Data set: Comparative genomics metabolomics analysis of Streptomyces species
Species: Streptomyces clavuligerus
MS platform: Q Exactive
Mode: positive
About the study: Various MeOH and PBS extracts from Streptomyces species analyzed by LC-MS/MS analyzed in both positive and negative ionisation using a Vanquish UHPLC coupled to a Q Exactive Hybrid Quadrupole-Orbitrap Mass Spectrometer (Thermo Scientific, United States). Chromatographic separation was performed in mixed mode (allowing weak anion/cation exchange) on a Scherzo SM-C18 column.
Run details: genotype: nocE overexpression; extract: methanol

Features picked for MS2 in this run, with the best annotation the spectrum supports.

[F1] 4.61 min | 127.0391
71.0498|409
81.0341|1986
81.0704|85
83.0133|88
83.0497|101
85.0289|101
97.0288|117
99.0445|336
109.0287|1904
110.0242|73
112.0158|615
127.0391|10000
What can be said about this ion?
The ion is C6H7O3+.
Peaks: 127.0391 precursor; 112.0158 C5H4O3+•; 109.0287 C6H5O2+ (H2O lost); 99.0445 C5H7O2+ (CO lost); 97.0288 C5H5O2+ (CH2O lost); 85.0289 C4H5O2+ (C2H2O lost); 83.0497 C5H7O+ (CO2 lost); 83.0133 C4H3O2+ (C2H4O lost); 81.0341 C5H5O+ (CH2O2 lost); 71.0498 C4H7O+ (C2O2 lost)

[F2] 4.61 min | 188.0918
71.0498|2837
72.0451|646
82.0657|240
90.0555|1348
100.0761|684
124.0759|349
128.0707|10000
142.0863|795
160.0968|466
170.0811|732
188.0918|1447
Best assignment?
The ion is C8H14NO4+.
Peaks: 188.0918 precursor; 170.0811 C8H12NO3+ (H2O lost); 160.0968 C7H14NO3+ (CO lost); 142.0863 C7H12NO2+ (CH2O2 lost); 128.0707 C6H10NO2+ (C2H4O2 lost); 100.0761 C5H10NO+ (C3H4O3 lost); 90.0555 C3H8NO2+ (C5H6O2 lost); 72.0451 C3H6NO+; 71.0498 C4H7O+

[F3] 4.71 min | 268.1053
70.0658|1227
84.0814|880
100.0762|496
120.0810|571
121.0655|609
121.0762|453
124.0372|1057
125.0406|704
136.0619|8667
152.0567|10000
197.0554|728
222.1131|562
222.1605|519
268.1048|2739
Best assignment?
Ion C10H14N5O4+, likely [M+H]+ of C10H13N5O4; structure open. Class: Purine nucleosides.
Peaks: 268.1048 precursor; 197.0554 C8H9N2O4+ (C2H5N3 lost); 152.0567 C5H6N5O+; 136.0619 C5H6N5+; 121.0762 C7H9N2+; 120.0810 C8H10N+; 100.0762 C5H10NO+; 84.0814 C5H10N+; 70.0658 C4H8N+
Candidates for C10H13N5O4 [M+H]+, with the chance of each: 2'-Deoxyguanosine, N=c1nc(O)c2ncn(C3CC(O)C(CO)O3)c2[nH]1: 20%; O=c1[nH]c(NC2CC(O)C(CO)O2)nc2nc[nH]c12: 4%; none of these: 76%

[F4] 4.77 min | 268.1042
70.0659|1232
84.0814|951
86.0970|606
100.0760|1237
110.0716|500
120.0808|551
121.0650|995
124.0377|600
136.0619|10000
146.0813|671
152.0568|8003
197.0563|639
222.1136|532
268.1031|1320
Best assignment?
Ion C10H14N5O4+, likely [M+H]+ of C10H13N5O4; structure open. Class: Purine nucleosides.
Peaks: 268.1031 precursor; 197.0563 C8H9N2O4+ (C2H5N3 lost); 152.0568 C5H6N5O+; 146.0813 C6H12NO3+; 136.0619 C5H6N5+; 120.0808 C8H10N+; 110.0716 C5H8N3+; 100.0760 C5H10NO+; 84.0814 C5H10N+; 70.0659 C4H8N+
Candidates for C10H13N5O4 [M+H]+, with the chance of each: 2'-Deoxyguanosine, N=c1nc(O)c2ncn(C3CC(O)C(CO)O3)c2[nH]1: 20%; O=c1[nH]c(NC2CC(O)C(CO)O2)nc2nc[nH]c12: 4%; none of these: 76%

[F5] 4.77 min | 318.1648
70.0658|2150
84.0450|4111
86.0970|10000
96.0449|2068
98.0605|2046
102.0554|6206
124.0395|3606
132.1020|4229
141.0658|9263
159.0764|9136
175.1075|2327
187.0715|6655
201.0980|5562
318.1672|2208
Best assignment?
Ion C13H24N3O6+, likely [M+H]+ of C13H23N3O6; structure open.
Peaks: 318.1672 precursor; 187.0715 C7H11N2O4+; 175.1075 C7H15N2O3+; 159.0764 C6H11N2O3+; 141.0658 C6H9N2O2+; 132.1020 C6H14NO2+; 124.0395 C6H6NO2+; 102.0554 C4H8NO2+; 98.0605 C5H8NO+; 96.0449 C5H6NO+; 86.0970 C5H12N+; 84.0450 C4H6NO+; 70.0658 C4H8N+
Candidates for C13H23N3O6 [M+H]+, with the chance of each: Glu-Gly-Ile, CCC(C)C(NC(=O)CNC(=O)C(N)CCC(=O)O)C(=O)O: 9%; Glu-Gly-Leu, CC(C)CC(NC(=O)CNC(=O)C(N)CCC(=O)O)C(=O)O: 4%; Gly-Glu-Ile, CCC(C)C(NC(=O)C(CCC(=O)O)NC(=O)CN)C(=O)O: 4%; Gly-Glu-Leu, CC(C)CC(NC(=O)C(CCC(=O)O)NC(=O)CN)C(=O)O: 3%; none of these: 80%

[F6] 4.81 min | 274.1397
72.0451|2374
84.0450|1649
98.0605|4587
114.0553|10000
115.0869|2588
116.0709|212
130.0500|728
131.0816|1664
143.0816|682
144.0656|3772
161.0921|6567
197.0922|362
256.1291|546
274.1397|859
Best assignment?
Ion C11H20N3O5+, likely [M+H]+ of C11H19N3O5; structure open.
Peaks: 274.1397 precursor; 256.1291 C11H18N3O4+ (H2O lost); 161.0921 C6H13N2O3+; 144.0656 C6H10NO3+; 143.0816 C6H11N2O2+; 131.0816 C5H11N2O2+; 130.0500 C5H8NO3+; 115.0869 C5H11N2O+; 114.0553 C5H8NO2+; 98.0605 C5H8NO+; 84.0450 C4H6NO+; 72.0451 C3H6NO+
Candidates for C11H19N3O5 [M+H]+, with the chance of each: CNC(=O)CCC(NC(=O)CCNC(C)=O)C(=O)O (in silico): 13%; CC(=O)NC(C)C(=O)NC(C)C(=O)NC(C)C(=O)O: 12%; none of these: 75%

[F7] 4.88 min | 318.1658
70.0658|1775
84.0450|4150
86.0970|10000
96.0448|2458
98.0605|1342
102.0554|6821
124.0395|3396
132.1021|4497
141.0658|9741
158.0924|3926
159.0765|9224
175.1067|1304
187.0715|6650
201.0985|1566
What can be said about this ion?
Ion C13H24N3O6+, likely [M+H]+ of C13H23N3O6; structure open.
Peaks: 187.0715 C7H11N2O4+; 159.0765 C6H11N2O3+; 158.0924 C6H12N3O2+; 141.0658 C6H9N2O2+; 132.1021 C6H14NO2+; 124.0395 C6H6NO2+; 102.0554 C4H8NO2+; 98.0605 C5H8NO+; 96.0448 C5H6NO+; 86.0970 C5H12N+; 84.0450 C4H6NO+; 70.0658 C4H8N+
Candidates for C13H23N3O6 [M+H]+, with the chance of each: Glu-Gly-Ile, CCC(C)C(NC(=O)CNC(=O)C(N)CCC(=O)O)C(=O)O: 9%; Glu-Gly-Leu, CC(C)CC(NC(=O)CNC(=O)C(N)CCC(=O)O)C(=O)O: 4%; Gly-Glu-Ile, CCC(C)C(NC(=O)C(CCC(=O)O)NC(=O)CN)C(=O)O: 4%; Gly-Glu-Leu, CC(C)CC(NC(=O)C(CCC(=O)O)NC(=O)CN)C(=O)O: 3%; none of these: 80%

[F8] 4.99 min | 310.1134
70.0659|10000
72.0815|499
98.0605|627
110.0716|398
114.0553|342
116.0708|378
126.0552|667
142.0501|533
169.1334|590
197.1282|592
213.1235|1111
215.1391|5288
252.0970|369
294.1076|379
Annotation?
Ion C11H20NO9+, likely [M+H]+ of C11H19NO9; structure open. This ion alone may not settle the call.
Peaks: 142.0501 C6H8NO3+; 126.0552 C6H8NO2+; 98.0605 C5H8NO+; 72.0815 C4H10N+; 70.0659 C4H8N+

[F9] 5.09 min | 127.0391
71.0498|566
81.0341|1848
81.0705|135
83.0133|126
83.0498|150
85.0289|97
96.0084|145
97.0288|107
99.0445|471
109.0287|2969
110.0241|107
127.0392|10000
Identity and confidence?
The ion is C6H7O3+.
Peaks: 127.0392 precursor; 109.0287 C6H5O2+ (H2O lost); 99.0445 C5H7O2+ (CO lost); 83.0498 C5H7O+ (CO2 lost); 83.0133 C4H3O2+ (C2H4O lost); 81.0341 C5H5O+ (CH2O2 lost); 71.0498 C4H7O+ (C2O2 lost)

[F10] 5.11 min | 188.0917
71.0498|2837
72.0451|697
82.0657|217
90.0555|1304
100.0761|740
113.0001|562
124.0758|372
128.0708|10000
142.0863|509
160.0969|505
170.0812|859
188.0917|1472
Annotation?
Ion C8H14NO4+, likely [M+H]+ of C8H13NO4; structure open.
Peaks: 188.0917 precursor; 170.0812 C8H12NO3+ (H2O lost); 160.0969 C7H14NO3+ (CO lost); 142.0863 C7H12NO2+ (CH2O2 lost); 128.0708 C6H10NO2+ (C2H4O2 lost); 100.0761 C5H10NO+ (C3H4O3 lost); 90.0555 C3H8NO2+ (C5H6O2 lost); 72.0451 C3H6NO+; 71.0498 C4H7O+

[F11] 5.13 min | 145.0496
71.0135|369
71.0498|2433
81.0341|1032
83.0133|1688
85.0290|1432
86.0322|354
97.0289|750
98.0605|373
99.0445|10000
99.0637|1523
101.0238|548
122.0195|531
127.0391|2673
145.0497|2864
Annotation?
The ion is C6H9O4+.
Peaks: 145.0497 precursor; 127.0391 C6H7O3+ (H2O lost); 101.0238 C4H5O3+ (C2H4O lost); 99.0445 C5H7O2+ (CH2O2 lost); 97.0289 C5H5O2+ (CH4O2 lost); 85.0290 C4H5O2+ (C2H4O2 lost); 83.0133 C4H3O2+ (C2H6O2 lost); 81.0341 C5H5O+ (CH2O2 + H2O lost); 71.0498 C4H7O+ (C2H2O3 lost)

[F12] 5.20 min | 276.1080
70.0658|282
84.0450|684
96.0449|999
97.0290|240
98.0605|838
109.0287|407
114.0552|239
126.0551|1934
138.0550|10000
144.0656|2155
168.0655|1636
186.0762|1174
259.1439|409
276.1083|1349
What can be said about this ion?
The ion is C11H18NO7+. Class: Organooxygen compounds.
Peaks: 276.1083 precursor; 186.0762 C8H12NO4+ (C3H6O3 lost); 168.0655 C8H10NO3+; 144.0656 C6H10NO3+; 138.0550 C7H8NO2+; 126.0551 C6H8NO2+; 109.0287 C6H5O2+; 98.0605 C5H8NO+; 96.0449 C5H6NO+; 84.0450 C4H6NO+

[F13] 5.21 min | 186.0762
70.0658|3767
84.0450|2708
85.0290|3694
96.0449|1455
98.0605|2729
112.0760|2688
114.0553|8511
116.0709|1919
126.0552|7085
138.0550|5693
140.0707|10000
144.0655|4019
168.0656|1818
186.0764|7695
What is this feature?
The ion is C8H12NO4+.
Peaks: 186.0764 precursor; 168.0656 C8H10NO3+ (H2O lost); 144.0655 C6H10NO3+ (C2H2O lost); 140.0707 C7H10NO2+ (CH2O2 lost); 138.0550 C7H8NO2+ (CH4O2 lost); 126.0552 C6H8NO2+ (C2H4O2 lost); 116.0709 C5H10NO2+ (C3H2O2 lost); 114.0553 C5H8NO2+ (C3H4O2 lost); 112.0760 C6H10NO+ (C2H2O3 lost); 98.0605 C5H8NO+ (C3H4O3 lost); 96.0449 C5H6NO+ (C3H6O3 lost); 85.0290 C4H5O2+; 84.0450 C4H6NO+; 70.0658 C4H8N+

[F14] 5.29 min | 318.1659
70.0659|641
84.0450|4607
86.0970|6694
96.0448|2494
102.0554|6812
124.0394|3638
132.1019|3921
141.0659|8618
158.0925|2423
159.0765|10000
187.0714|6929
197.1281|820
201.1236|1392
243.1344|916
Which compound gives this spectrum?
Ion C13H24N3O6+, likely [M+H]+ of C13H23N3O6; structure open.
Peaks: 243.1344 C11H19N2O4+ (C2H5NO2 lost); 201.1236 C9H17N2O3+; 197.1281 C10H17N2O2+; 187.0714 C7H11N2O4+; 159.0765 C6H11N2O3+; 158.0925 C6H12N3O2+; 141.0659 C6H9N2O2+; 132.1019 C6H14NO2+; 124.0394 C6H6NO2+; 102.0554 C4H8NO2+; 96.0448 C5H6NO+; 86.0970 C5H12N+; 84.0450 C4H6NO+; 70.0659 C4H8N+
Candidates for C13H23N3O6 [M+H]+, with the chance of each: Glu-Gly-Ile, CCC(C)C(NC(=O)CNC(=O)C(N)CCC(=O)O)C(=O)O: 9%; Glu-Gly-Leu, CC(C)CC(NC(=O)CNC(=O)C(N)CCC(=O)O)C(=O)O: 4%; Gly-Glu-Ile, CCC(C)C(NC(=O)C(CCC(=O)O)NC(=O)CN)C(=O)O: 4%; Gly-Glu-Leu, CC(C)CC(NC(=O)C(CCC(=O)O)NC(=O)CN)C(=O)O: 3%; none of these: 80%

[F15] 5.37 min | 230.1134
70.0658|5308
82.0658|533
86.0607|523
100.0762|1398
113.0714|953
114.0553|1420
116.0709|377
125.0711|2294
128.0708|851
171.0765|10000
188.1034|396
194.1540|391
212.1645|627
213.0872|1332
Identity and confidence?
The ion is C9H16N3O4+. Class: Carboxylic acids and derivatives.
Peaks: 213.0872 C9H13N2O4+ (NH3 lost); 171.0765 C7H11N2O3+ (C2H5NO lost); 128.0708 C6H10NO2+; 125.0711 C6H9N2O+; 114.0553 C5H8NO2+; 113.0714 C5H9N2O+; 100.0762 C5H10NO+; 86.0607 C4H8NO+; 82.0658 C5H8N+; 70.0658 C4H8N+

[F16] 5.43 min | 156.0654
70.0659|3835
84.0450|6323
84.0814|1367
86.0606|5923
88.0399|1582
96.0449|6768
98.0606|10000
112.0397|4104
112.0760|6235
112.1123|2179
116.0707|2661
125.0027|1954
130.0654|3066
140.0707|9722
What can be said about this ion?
The ion is C7H10NO3+.
Peaks: 112.0760 C6H10NO+ (CO2 lost); 112.0397 C5H6NO2+ (C2H4O lost); 98.0606 C5H8NO+ (C2H2O2 lost); 96.0449 C5H6NO+ (C2H4O2 lost); 88.0399 C3H6NO2+ (C4H4O lost); 86.0606 C4H8NO+ (C3H2O2 lost); 84.0814 C5H10N+ (C2O3 lost); 84.0450 C4H6NO+ (C3H4O2 lost); 70.0659 C4H8N+ (C3H2O3 lost)

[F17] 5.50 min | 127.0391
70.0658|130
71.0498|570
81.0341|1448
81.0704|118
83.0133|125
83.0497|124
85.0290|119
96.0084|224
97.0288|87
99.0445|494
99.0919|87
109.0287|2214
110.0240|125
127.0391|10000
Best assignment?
The ion is C6H7O3+.
Peaks: 127.0391 precursor; 109.0287 C6H5O2+ (H2O lost); 99.0445 C5H7O2+ (CO lost); 85.0290 C4H5O2+ (C2H2O lost); 83.0497 C5H7O+ (CO2 lost); 83.0133 C4H3O2+ (C2H4O lost); 81.0341 C5H5O+ (CH2O2 lost); 71.0498 C4H7O+ (C2O2 lost)

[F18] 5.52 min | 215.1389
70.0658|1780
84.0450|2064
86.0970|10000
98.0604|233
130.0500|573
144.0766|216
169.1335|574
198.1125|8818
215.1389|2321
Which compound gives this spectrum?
Ion C10H19N2O3+, likely [M+H]+ of C10H18N2O3; structure open. Class: Carboxylic acids and derivatives.
Peaks: 215.1389 precursor; 198.1125 C10H16NO3+ (NH3 lost); 169.1335 C9H17N2O+ (CH2O2 lost); 130.0500 C5H8NO3+ (C5H11N lost); 86.0970 C5H12N+; 84.0450 C4H6NO+; 70.0658 C4H8N+
Candidates for C10H18N2O3 [M+H]+, with the chance of each: 2-amino-5-oxo-5-piperidin-1-ylpentanoic acid, NC(CCC(=O)N1CCCCC1)C(=O)O (in silico): 13%; none of these: 87%

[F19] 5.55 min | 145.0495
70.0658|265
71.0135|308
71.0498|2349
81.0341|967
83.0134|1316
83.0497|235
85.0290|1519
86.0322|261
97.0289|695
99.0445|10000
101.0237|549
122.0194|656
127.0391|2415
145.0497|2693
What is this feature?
The ion is C6H9O4+.
Peaks: 145.0497 precursor; 127.0391 C6H7O3+ (H2O lost); 101.0237 C4H5O3+ (C2H4O lost); 99.0445 C5H7O2+ (CH2O2 lost); 97.0289 C5H5O2+ (CH4O2 lost); 85.0290 C4H5O2+ (C2H4O2 lost); 83.0134 C4H3O2+ (C2H6O2 lost); 81.0341 C5H5O+ (CH2O2 + H2O lost); 71.0498 C4H7O+ (C2H2O3 lost)

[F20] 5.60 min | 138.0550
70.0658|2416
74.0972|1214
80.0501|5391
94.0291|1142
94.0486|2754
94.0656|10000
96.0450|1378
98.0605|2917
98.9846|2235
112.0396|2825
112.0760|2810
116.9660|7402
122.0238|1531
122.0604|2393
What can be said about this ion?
The ion is C7H8NO2+. Possibly formed in the source.
Peaks: 122.0238 C6H4NO2+ (CH4 lost); 112.0396 C5H6NO2+ (C2H2 lost); 96.0450 C5H6NO+ (C2H2O lost); 94.0656 C6H8N+ (CO2 lost); 94.0291 C5H4NO+ (C2H4O lost); 80.0501 C5H6N+ (C2H2O2 lost)

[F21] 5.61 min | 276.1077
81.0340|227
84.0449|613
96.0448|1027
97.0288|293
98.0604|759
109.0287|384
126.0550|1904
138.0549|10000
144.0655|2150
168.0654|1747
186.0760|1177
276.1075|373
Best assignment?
The ion is C11H18NO7+. Class: Organooxygen compounds.
Peaks: 276.1075 precursor; 186.0760 C8H12NO4+ (C3H6O3 lost); 168.0654 C8H10NO3+; 144.0655 C6H10NO3+; 138.0549 C7H8NO2+; 126.0550 C6H8NO2+; 98.0604 C5H8NO+; 96.0448 C5H6NO+; 84.0449 C4H6NO+

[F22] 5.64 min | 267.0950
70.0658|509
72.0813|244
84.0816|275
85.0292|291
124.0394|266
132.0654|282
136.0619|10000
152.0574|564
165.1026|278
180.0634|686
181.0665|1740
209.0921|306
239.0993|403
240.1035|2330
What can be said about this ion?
Ion C10H16N2NaO5+, likely [M+Na]+ of C10H16N2O5; structure open. Class: Carboxylic acids and derivatives. This ion alone may not settle the call.
Peaks: 180.0634 C7H11NNaO3+ (C3H5NO2 lost); 70.0658 C4H8N+

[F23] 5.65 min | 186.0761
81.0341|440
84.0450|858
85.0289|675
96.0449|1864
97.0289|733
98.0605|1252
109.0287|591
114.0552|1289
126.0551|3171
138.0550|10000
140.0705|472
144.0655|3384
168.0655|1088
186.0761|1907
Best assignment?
The ion is C8H12NO4+. Class: Organooxygen compounds.
Peaks: 186.0761 precursor; 168.0655 C8H10NO3+ (H2O lost); 144.0655 C6H10NO3+ (C2H2O lost); 140.0705 C7H10NO2+ (CH2O2 lost); 138.0550 C7H8NO2+ (CH4O2 lost); 126.0551 C6H8NO2+ (C2H4O2 lost); 114.0552 C5H8NO2+ (C3H4O2 lost); 109.0287 C6H5O2+ (C2H7NO2 lost); 98.0605 C5H8NO+ (C3H4O3 lost); 97.0289 C5H5O2+ (C3H7NO2 lost); 96.0449 C5H6NO+ (C3H6O3 lost); 85.0289 C4H5O2+; 84.0450 C4H6NO+; 81.0341 C5H5O+

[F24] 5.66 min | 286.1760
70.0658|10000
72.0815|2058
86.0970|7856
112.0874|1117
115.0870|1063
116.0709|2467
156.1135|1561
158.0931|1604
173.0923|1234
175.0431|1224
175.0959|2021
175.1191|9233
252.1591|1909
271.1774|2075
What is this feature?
Ion C13H24N3O4+, likely [M+H]+ of C13H23N3O4; structure open.
Peaks: 173.0923 C7H13N2O3+; 158.0931 C6H12N3O2+; 156.1135 C7H14N3O+; 116.0709 C5H10NO2+; 115.0870 C5H11N2O+; 112.0874 C5H10N3+; 86.0970 C5H12N+; 72.0815 C4H10N+; 70.0658 C4H8N+

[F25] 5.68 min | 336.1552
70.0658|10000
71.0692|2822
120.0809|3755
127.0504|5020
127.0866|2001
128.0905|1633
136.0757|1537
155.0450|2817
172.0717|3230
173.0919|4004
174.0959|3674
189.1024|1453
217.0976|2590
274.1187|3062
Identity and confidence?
Ion C16H22N3O5+, likely [M+H]+ of C16H21N3O5; structure open.
Peaks: 274.1187 C14H16N3O3+ (C2H6O2 lost); 217.0976 C12H13N2O2+; 189.1024 C11H13N2O+; 173.0919 C7H13N2O3+; 172.0717 C6H10N3O3+; 155.0450 C6H7N2O3+; 136.0757 C8H10NO+; 127.0866 C6H11N2O+; 127.0504 C5H7N2O2+; 120.0809 C8H10N+; 70.0658 C4H8N+

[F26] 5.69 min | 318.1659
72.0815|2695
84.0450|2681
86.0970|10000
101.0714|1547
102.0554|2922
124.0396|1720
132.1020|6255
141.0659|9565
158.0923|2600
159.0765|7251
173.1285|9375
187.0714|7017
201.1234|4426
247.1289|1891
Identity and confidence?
Ion C13H24N3O6+, likely [M+H]+ of C13H23N3O6; structure open.
Peaks: 247.1289 C10H19N2O5+ (C3H5NO lost); 201.1234 C9H17N2O3+; 187.0714 C7H11N2O4+; 173.1285 C8H17N2O2+; 159.0765 C6H11N2O3+; 158.0923 C6H12N3O2+; 141.0659 C6H9N2O2+; 132.1020 C6H14NO2+; 124.0396 C6H6NO2+; 102.0554 C4H8NO2+; 101.0714 C4H9N2O+; 86.0970 C5H12N+; 84.0450 C4H6NO+; 72.0815 C4H10N+

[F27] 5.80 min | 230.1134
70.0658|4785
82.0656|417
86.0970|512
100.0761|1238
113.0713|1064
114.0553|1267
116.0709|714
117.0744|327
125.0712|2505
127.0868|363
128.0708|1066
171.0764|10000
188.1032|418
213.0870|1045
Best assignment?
The ion is C9H16N3O4+. Class: Carboxylic acids and derivatives.
Peaks: 213.0870 C9H13N2O4+ (NH3 lost); 188.1032 C7H14N3O3+ (C2H2O lost); 171.0764 C7H11N2O3+ (C2H5NO lost); 128.0708 C6H10NO2+; 125.0712 C6H9N2O+; 116.0709 C5H10NO2+; 114.0553 C5H8NO2+; 113.0713 C5H9N2O+; 100.0761 C5H10NO+; 86.0970 C5H12N+; 82.0656 C5H8N+; 70.0658 C4H8N+

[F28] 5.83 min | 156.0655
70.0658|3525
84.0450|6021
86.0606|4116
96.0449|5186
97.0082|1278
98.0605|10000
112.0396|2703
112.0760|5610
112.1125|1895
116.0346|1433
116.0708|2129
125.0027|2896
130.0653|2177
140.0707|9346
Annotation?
The ion is C7H10NO3+.
Peaks: 116.0346 C4H6NO3+ (C3H4 lost); 112.0760 C6H10NO+ (CO2 lost); 112.0396 C5H6NO2+ (C2H4O lost); 98.0605 C5H8NO+ (C2H2O2 lost); 96.0449 C5H6NO+ (C2H4O2 lost); 86.0606 C4H8NO+ (C3H2O2 lost); 84.0450 C4H6NO+ (C3H4O2 lost); 70.0658 C4H8N+ (C3H2O3 lost)

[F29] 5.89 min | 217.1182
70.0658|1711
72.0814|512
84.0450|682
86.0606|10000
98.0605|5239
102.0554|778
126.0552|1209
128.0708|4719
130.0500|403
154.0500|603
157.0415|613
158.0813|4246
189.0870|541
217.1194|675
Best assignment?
Ion C9H17N2O4+, likely [M+H]+ of C9H16N2O4; structure open.
Peaks: 217.1194 precursor; 189.0870 C7H13N2O4+ (C2H4 lost); 158.0813 C7H12NO3+ (C2H5NO lost); 154.0500 C7H8NO3+ (C2H9NO lost); 130.0500 C5H8NO3+ (C4H9NO lost); 128.0708 C6H10NO2+ (C3H7NO2 lost); 126.0552 C6H8NO2+ (C3H9NO2 lost); 102.0554 C4H8NO2+; 98.0605 C5H8NO+; 86.0606 C4H8NO+; 84.0450 C4H6NO+; 72.0814 C4H10N+; 70.0658 C4H8N+
Candidates for C9H16N2O4 [M+H]+, with the chance of each: CC(=O)NCCCC(=O)NC(C)C(=O)O (in silico): 9%; 4-(3-acetamidopropanoylamino)butanoic acid, CC(=O)NCCC(=O)NCCCC(=O)O (in silico): 6%; none of these: 85%

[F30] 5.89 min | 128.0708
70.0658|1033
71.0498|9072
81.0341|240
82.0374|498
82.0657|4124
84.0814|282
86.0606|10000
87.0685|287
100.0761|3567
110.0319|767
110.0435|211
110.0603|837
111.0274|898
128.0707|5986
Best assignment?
The ion is C6H10NO2+. Possibly formed in the source. Possibly an in-source product of F29.
Peaks: 128.0707 precursor; 110.0603 C6H8NO+ (H2O lost); 100.0761 C5H10NO+ (CO lost); 86.0606 C4H8NO+ (C2H2O lost); 82.0657 C5H8N+ (CH2O2 lost); 71.0498 C4H7O+ (C2H3NO lost); 70.0658 C4H8N+ (C2H2O2 lost)

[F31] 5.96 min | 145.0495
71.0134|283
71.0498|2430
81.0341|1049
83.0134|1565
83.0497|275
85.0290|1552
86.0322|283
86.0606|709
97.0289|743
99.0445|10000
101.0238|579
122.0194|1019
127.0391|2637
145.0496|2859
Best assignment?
The ion is C6H9O4+.
Peaks: 145.0496 precursor; 127.0391 C6H7O3+ (H2O lost); 101.0238 C4H5O3+ (C2H4O lost); 99.0445 C5H7O2+ (CH2O2 lost); 97.0289 C5H5O2+ (CH4O2 lost); 85.0290 C4H5O2+ (C2H4O2 lost); 83.0134 C4H3O2+ (C2H6O2 lost); 81.0341 C5H5O+ (CH2O2 + H2O lost); 71.0498 C4H7O+ (C2H2O3 lost)

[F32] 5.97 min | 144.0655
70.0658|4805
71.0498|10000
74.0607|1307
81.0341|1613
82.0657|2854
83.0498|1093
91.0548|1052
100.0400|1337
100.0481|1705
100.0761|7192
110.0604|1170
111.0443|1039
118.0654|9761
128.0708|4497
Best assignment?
The ion is C6H10NO3+.
Peaks: 100.0761 C5H10NO+ (CO2 lost); 100.0400 C4H6NO2+ (C2H4O lost); 83.0498 C5H7O+ (CH3NO2 lost); 82.0657 C5H8N+ (CH2O3 lost); 81.0341 C5H5O+ (CH5NO2 lost); 74.0607 C3H8NO+ (C3H2O2 lost); 71.0498 C4H7O+ (C2H3NO2 lost); 70.0658 C4H8N+ (C2H2O3 lost)

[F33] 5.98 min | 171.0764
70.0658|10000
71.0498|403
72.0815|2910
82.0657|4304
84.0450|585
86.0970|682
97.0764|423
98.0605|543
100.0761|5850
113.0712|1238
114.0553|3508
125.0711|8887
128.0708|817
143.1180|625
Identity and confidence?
The ion is C7H11N2O3+.
Peaks: 128.0708 C6H10NO2+ (HNCO lost); 125.0711 C6H9N2O+ (CH2O2 lost); 114.0553 C5H8NO2+ (C2H3NO lost); 113.0712 C5H9N2O+ (C2H2O2 lost); 100.0761 C5H10NO+ (C2HNO2 lost); 98.0605 C5H8NO+ (C2H3NO2 lost); 97.0764 C5H9N2+ (C2H2O3 lost); 84.0450 C4H6NO+ (C3H5NO2 lost); 82.0657 C5H8N+ (C2H3NO3 lost); 72.0815 C4H10N+ (C3HNO3 lost); 71.0498 C4H7O+; 70.0658 C4H8N+
